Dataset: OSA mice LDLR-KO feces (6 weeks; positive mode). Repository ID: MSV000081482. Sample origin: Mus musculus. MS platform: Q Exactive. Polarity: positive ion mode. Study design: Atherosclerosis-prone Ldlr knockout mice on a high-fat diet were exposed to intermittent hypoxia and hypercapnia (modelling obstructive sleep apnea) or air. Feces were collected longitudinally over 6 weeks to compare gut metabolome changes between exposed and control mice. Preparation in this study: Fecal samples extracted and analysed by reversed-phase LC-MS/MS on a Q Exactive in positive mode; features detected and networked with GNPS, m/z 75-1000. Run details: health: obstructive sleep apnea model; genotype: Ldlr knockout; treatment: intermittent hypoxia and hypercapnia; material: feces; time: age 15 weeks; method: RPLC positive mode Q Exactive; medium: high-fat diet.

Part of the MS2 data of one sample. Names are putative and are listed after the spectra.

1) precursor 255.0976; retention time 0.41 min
69.0337(82) C4H5O+ (C7H10N2O4 lost)
86.0964(129) C5H12N+ (C6H3NO5 lost)
110.0713(176)
121.0396(104) C6H5N2O+ (C5H10O4 lost)
132.1020(112)
137.0459(319)
139.0503(735) C6H7N2O2+ (C5H8O3 lost)
140.0540(52)
156.0766(70)
255.0970(999) C11H15N2O5+ precursor
2) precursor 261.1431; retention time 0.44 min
72.0810(101) C4H10N+ (C7H11NO5 lost)
84.0808(56) C5H10N+ (C6H11NO5 lost)
86.0964(999) C5H12N+ (C6H9NO5 lost)
87.0997(60)
129.1023(56) C6H13N2O+ (C5H8O4 lost)
130.0500(75) C5H8NO3+ (C6H13NO2 lost)
130.0864(45) C6H12NO2+ (C5H9NO3 lost)
147.0765(87) C5H11N2O3+ (C6H10O2 lost)
148.0605(171) C5H10NO4+ (C6H11NO lost)
261.1434(76) C11H21N2O5+ precursor
3) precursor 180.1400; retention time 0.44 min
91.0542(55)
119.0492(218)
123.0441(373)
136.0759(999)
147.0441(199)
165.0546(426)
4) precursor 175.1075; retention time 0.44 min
60.0560(143)
70.0653(517) C4H8N+ (C3H7NO3 lost)
72.0810(999) C4H10N+ (C3H5NO3 lost)
113.0709(370) C5H9N2O+ (C2H6O2 lost)
114.0550(77) C5H8NO2+ (C2H7NO lost)
115.0866(131) C5H11N2O+ (C2H4O2 lost)
116.0706(200) C5H10NO2+ (C2H5NO lost)
118.0863(576) C5H12NO2+ (C2H3NO lost)
129.1023(621) C6H13N2O+ (CH2O2 lost)
159.0763(570) C6H11N2O3+ (CH4 lost)
5) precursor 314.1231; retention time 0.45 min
70.0654(439) C4H8N+
114.0550(276) C5H8NO2+
123.0441(216) C7H7O2+ (C7H13NO5 lost)
136.0759(360) C8H10NO+ (C6H10O6 lost)
148.0757(231) C9H10NO+ (C5H10O6 lost)
154.0499(206) C7H8NO3+ (C7H12O4 lost)
165.0546(469) C9H9O3+ (C5H11NO4 lost)
250.1071(980) C13H16NO4+ (CH2O2 + H2O lost)
278.1018(852) C14H16NO5+ (2 H2O lost)
296.1120(999) C14H18NO6+ (H2O lost)

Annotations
1 (255.0976): The ion is C11H15N2O5+. Confidence 0.97.
2 (261.1431): Putatively Leu-Glu (C11H20N2O5, [M+H]+): CC(C)CC(N)C(=O)NC(CCC(=O)O)C(=O)O Stereochemistry is not determined.
3 (180.1400): Unassigned.
4 (175.1075): Level 3: C7H14N2O3 | [M+H]+ | Gly-Val or isomer | CC(C)C(NC(=O)CN)C(=O)O
5 (314.1231): Likely formula C14H19NO7 ([M+H]+, ion C14H20NO7+). Confidence 0.98.
Chance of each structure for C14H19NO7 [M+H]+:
- 13% O=C(O)C(Cc1ccc(O)cc1)NCC1(O)OCC(O)C1O (in silico)
- 6% O=C(O)C(Cc1ccc(O)cc1)NCC(=O)C(O)C(O)CO (in silico)
- 81% something else
